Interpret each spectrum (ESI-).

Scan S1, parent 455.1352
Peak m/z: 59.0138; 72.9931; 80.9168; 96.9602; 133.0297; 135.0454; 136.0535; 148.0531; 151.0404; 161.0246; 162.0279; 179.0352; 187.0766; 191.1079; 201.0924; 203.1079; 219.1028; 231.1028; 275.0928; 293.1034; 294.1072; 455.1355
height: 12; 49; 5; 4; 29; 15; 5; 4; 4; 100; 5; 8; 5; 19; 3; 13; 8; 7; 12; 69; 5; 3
assignment: C2H3O2-; C2HO3-; -; -; C8H5O2-; C8H7O2-; -; -; C8H7O3-; C9H5O3-; -; C9H7O4-; C12H11O2-; C12H15O2-; -; C13H15O2-; C13H15O3-; C14H15O3-; C15H15O5-; C15H17O6-; -; C24H23O9- precursor
What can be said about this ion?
Composition C24H23O9-; not identified further. (p = 0.97). Energy setting: 27.5.

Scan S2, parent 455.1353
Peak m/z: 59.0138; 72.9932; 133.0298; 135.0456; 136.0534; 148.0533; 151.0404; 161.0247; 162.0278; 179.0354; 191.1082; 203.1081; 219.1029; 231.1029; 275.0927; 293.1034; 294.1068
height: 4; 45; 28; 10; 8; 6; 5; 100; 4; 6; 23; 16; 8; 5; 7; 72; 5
assignment: -; C2HO3-; C8H5O2-; C8H7O2-; -; -; C8H7O3-; C9H5O3-; -; C9H7O4-; C12H15O2-; C13H15O2-; C13H15O3-; C14H15O3-; C15H15O5-; C15H17O6-; -
What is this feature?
Composition C24H23O9-; not identified further. (p = 0.97). Energy setting: 27.5.

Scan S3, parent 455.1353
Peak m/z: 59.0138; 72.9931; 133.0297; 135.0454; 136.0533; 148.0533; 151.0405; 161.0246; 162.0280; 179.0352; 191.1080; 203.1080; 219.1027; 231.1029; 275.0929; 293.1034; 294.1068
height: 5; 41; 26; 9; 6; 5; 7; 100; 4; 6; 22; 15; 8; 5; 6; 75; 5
assignment: C2H3O2-; C2HO3-; C8H5O2-; C8H7O2-; -; -; C8H7O3-; C9H5O3-; -; C9H7O4-; C12H15O2-; C13H15O2-; C13H15O3-; C14H15O3-; C15H15O5-; C15H17O6-; -
What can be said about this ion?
Composition C24H23O9-; not identified further. (p = 0.97). Energy setting: 27.5.

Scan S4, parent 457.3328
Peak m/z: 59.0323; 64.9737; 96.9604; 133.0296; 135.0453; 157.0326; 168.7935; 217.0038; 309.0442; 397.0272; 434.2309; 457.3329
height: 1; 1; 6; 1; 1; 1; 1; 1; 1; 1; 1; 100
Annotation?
No annotation. Energy setting: 27.5.

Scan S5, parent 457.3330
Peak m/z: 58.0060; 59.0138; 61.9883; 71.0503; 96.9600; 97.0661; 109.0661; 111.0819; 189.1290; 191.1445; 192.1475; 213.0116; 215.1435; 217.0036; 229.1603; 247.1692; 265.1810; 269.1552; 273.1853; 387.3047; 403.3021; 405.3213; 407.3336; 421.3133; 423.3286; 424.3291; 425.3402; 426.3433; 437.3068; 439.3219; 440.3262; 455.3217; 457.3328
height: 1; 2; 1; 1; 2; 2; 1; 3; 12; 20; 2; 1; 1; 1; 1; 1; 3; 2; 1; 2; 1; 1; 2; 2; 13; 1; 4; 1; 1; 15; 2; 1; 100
assignment: -; C2H3O2-; -; -; -; C6H9O-; C7H9O-; C7H11O-; C13H17O-; C13H19O-; -; -; -; -; C16H21O-; -; C16H25O3-; C18H21O2-; -; -; C29H39O-; -; -; -; -; -; -; -; -; C29H43O3-; -; -; C29H45O4- precursor
What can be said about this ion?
C29H45O4-; most likely C29H46O4 as [M-H]-. No structure assigned. (p = 0.91). Energy setting: 27.5.

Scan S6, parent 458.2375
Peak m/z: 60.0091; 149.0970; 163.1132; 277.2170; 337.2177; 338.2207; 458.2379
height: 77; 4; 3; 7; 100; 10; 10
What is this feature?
No annotation. Energy setting: 27.5.

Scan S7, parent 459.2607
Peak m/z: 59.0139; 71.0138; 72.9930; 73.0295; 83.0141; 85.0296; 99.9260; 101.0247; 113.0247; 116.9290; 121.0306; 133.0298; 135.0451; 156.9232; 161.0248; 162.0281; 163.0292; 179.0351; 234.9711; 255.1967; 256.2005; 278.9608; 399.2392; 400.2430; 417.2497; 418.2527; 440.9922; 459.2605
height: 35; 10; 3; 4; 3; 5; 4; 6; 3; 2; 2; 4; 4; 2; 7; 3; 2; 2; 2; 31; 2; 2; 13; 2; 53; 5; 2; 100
assignment: C2H3O2-; C3H3O2-; C2HO3-; C3H5O2-; C4H3O2-; C4H5O2-; -; C4H5O3-; C5H5O3-; -; -; C8H5O2-; C8H7O2-; -; C9H5O3-; -; -; -; -; C15H27O3-; -; -; C21H35O7-; -; C21H37O8-; -; -; C23H39O9- precursor
What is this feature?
Composition C23H39O9-; not identified further. (p = 0.92). Energy setting: 27.5.

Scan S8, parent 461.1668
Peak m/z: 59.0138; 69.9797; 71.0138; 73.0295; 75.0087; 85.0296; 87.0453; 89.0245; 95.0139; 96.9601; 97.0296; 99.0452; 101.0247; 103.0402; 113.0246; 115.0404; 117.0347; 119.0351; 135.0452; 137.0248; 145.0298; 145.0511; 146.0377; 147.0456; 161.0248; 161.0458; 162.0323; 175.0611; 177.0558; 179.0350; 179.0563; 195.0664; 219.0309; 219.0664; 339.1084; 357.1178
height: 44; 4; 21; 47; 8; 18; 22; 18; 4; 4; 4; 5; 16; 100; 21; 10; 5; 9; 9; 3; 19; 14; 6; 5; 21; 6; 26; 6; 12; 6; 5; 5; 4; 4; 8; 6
assignment: C2H3O2-; -; C3H3O2-; C3H5O2-; C2H3O3-; C4H5O2-; C4H7O2-; C3H5O3-; C5H3O2-; -; C5H5O2-; C5H7O2-; C4H5O3-; C4H7O3-; C5H5O3-; C5H7O3-; C8H5O-; C4H7O4-; C8H7O2-; -; C9H5O2-; C6H9O4-; -; C9H7O2-; C9H5O3-; C6H9O5-; C9H6O3-•; C7H11O5-; C10H9O3-; C9H7O4-; C6H11O6-; C10H11O4-; C11H7O5-; C12H11O4-; C16H19O8-; -
Best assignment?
Composition C20H29O12-; not identified further. (p = 0.99). Energy setting: 27.5.

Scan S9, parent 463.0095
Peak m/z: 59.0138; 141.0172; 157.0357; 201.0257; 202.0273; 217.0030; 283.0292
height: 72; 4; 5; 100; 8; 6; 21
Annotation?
Unknown. Energy setting: 27.5.

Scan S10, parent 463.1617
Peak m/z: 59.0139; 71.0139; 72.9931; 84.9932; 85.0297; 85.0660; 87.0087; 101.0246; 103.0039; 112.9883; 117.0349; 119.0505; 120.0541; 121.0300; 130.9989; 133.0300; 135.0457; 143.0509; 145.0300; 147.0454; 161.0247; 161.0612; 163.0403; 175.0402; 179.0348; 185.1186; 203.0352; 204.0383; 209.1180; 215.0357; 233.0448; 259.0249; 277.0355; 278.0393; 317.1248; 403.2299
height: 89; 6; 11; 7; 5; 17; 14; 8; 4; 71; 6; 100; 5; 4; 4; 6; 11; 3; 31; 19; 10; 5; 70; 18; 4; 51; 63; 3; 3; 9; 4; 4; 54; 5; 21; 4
assignment: C2H3O2-; C3H3O2-; C2HO3-; C3HO3-; C4H5O2-; C5H9O-; C3H3O3-; C4H5O3-; C3H3O4-; C4HO4-; C8H5O-; C8H7O-; -; -; C4H3O5-; C8H5O2-; C8H7O2-; -; C9H5O2-; C9H7O2-; C9H5O3-; C10H9O2-; C9H7O3-; C10H7O3-; -; C10H17O3-; C11H7O4-; -; -; C12H7O4-; -; -; C13H9O7-; -; C14H21O8-; -
What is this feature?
Composition C23H27O10-; not identified further. (p = 0.99). Energy setting: 27.5.

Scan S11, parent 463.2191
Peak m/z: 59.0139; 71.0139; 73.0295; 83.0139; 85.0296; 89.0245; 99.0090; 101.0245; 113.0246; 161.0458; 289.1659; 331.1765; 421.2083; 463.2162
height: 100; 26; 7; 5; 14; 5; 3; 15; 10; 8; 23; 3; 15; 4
assignment: C2H3O2-; C3H3O2-; C3H5O2-; C4H3O2-; C4H5O2-; C3H5O3-; -; C4H5O3-; C5H5O3-; C6H9O5-; C14H25O6-; -; C19H33O10-; C21H35O11- precursor
Annotation?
C21H35O11-; most likely C21H36O11 as [M-H]-. No structure assigned. (p = 0.96). Energy setting: 27.5.

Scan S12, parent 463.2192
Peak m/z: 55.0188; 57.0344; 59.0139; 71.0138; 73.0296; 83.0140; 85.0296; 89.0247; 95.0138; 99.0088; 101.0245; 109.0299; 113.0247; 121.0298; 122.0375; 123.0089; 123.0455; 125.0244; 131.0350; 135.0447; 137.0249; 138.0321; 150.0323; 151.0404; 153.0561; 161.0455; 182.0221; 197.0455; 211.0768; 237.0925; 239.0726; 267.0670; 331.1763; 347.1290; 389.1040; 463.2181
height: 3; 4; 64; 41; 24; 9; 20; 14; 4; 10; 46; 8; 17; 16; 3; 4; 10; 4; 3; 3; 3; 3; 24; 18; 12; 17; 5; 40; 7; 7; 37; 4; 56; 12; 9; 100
assignment: C3H3O-; C3H5O-; C2H3O2-; C3H3O2-; C3H5O2-; C4H3O2-; C4H5O2-; C3H5O3-; C5H3O2-; C4H3O3-; C4H5O3-; C6H5O2-; C5H5O3-; C7H5O2-; -; -; C7H7O2-; C6H5O3-; C5H7O4-; C8H7O2-; C7H5O3-; -; C8H6O3-•; C8H7O3-; C8H9O3-; C6H9O5-; -; C9H9O5-; C14H11O2-; C16H13O2-; C15H11O3-; -; C16H27O7-; -; -; C21H35O11- precursor
Which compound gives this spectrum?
C21H35O11-; most likely C21H36O11 as [M-H]-. No structure assigned. (p = 0.92). Energy setting: 27.5.

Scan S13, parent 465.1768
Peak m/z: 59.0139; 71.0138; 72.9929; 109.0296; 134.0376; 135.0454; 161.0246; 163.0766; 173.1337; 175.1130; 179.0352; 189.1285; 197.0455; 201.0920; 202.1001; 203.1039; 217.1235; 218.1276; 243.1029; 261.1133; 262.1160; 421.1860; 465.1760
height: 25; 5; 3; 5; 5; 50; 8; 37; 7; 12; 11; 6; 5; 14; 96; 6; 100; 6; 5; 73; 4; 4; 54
assignment: C2H3O2-; C3H3O2-; -; C6H5O2-; -; C8H7O2-; C9H5O3-; C10H11O2-; C13H17-; C12H15O-; C9H7O4-; C13H17O-; C9H9O5-; C13H13O2-; C13H14O2-•; -; C14H17O2-; -; C15H15O3-; C15H17O4-; -; -; C23H29O10- precursor
Best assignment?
C23H29O10-; most likely C23H30O10 as [M-H]-. No structure assigned. (p = 0.99). Energy setting: 27.5.

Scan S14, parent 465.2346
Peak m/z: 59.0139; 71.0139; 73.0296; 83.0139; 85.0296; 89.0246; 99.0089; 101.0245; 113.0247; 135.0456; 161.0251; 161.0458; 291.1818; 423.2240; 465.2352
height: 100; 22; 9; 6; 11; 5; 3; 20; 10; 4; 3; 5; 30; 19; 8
assignment: C2H3O2-; C3H3O2-; C3H5O2-; C4H3O2-; C4H5O2-; C3H5O3-; -; C4H5O3-; C5H5O3-; -; -; C6H9O5-; C14H27O6-; C19H35O10-; C21H37O11- precursor
What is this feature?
Composition C21H37O11-; not identified further. Likely class: Fatty Acyls. (p = 1.00). Energy setting: 27.5.

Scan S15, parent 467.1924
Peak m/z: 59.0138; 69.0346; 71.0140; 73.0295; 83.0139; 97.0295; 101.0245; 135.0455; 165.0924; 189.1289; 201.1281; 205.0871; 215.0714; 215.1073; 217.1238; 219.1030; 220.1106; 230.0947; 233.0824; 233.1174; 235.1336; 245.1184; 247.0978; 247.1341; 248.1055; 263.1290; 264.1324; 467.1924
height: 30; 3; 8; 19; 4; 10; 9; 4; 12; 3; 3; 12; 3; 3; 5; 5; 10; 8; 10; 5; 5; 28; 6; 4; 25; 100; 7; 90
assignment: C2H3O2-; -; C3H3O2-; C3H5O2-; -; C5H5O2-; C4H5O3-; -; C10H13O2-; -; -; C12H13O3-; -; -; C14H17O2-; C13H15O3-; -; -; C13H13O4-; -; C14H19O3-; C15H17O3-; C14H15O4-; -; C14H16O4-•; C15H19O4-; -; C23H31O10- precursor
Which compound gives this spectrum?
C23H31O10-; most likely C23H32O10 as [M-H]-. No structure assigned. (p = 0.99). Energy setting: 27.5.

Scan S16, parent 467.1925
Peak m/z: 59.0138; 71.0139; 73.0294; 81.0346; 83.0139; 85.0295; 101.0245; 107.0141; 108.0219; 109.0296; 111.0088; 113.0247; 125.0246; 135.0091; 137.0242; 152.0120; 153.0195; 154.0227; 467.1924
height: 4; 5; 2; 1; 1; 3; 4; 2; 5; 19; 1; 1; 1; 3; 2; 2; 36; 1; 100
assignment: C2H3O2-; C3H3O2-; C3H5O2-; C5H5O-; -; C4H5O2-; C4H5O3-; -; C6H4O2-•; C6H5O2-; -; -; -; -; C7H5O3-; -; C7H5O4-; -; C23H31O10- precursor
Best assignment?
C23H31O10-; most likely C23H32O10 as [M-H]-. No structure assigned. (p = 0.99). Energy setting: 27.5.
Chance of each structure for C23H32O10 [M-H]-: 0.09 CC1(C)OC2(C)CCC1CC2OC1OC(COC(=O)c2ccc(O)c(O)c2)C(O)C(O)C1O (in silico); 0.03 C=CC(C)(O)CCC=C(C)COC1OC(COC(=O)c2ccc(O)c(O)c2)C(O)C(O)C1O (in silico); 0.88 other

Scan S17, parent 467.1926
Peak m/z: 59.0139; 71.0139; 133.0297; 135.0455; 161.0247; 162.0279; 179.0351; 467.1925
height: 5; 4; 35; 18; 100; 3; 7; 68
assignment: C2H3O2-; -; C8H5O2-; C8H7O2-; C9H5O3-; -; C9H7O4-; C23H31O10- precursor
Best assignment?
C23H31O10-; most likely C23H32O10 as [M-H]-. No structure assigned. (p = 0.98). Energy setting: 27.5.
Chance of each structure for C23H32O10 [M-H]-: 0.09 O=C(C=Cc1ccc(O)c(O)c1)OCC1OC(OCCC2CCC(O)CC2)C(O)C(O)C1O (in silico); 0.04 O=C(C=Cc1ccc(O)c(O)c1)OCC1OC(OCCC2(O)CCCCC2)C(O)C(O)C1O (in silico); 0.87 other

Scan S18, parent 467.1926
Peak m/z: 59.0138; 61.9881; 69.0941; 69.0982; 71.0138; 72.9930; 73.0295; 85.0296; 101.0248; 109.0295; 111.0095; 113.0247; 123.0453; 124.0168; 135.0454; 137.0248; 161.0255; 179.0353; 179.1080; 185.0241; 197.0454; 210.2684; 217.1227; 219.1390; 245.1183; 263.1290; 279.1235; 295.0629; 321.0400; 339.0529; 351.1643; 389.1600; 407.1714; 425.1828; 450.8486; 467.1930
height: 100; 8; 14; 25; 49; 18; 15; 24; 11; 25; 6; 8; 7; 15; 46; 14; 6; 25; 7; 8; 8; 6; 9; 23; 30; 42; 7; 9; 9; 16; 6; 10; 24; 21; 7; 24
assignment: C2H3O2-; -; -; -; C3H3O2-; C2HO3-; C3H5O2-; C4H5O2-; C4H5O3-; C6H5O2-; C5H3O3-; C5H5O3-; C7H7O2-; C6H4O3-•; C8H7O2-; C7H5O3-; C9H5O3-; C9H7O4-; C11H15O2-; -; C9H9O5-; -; -; C14H19O2-; C15H17O3-; C15H19O4-; C15H19O5-; -; -; -; -; C21H25O7-; C21H27O8-; C21H29O9-; -; C23H31O10- precursor
Annotation?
Composition C23H31O10-; not identified further. Likely class: Prenol lipids. (p = 0.91). Energy setting: 27.5.
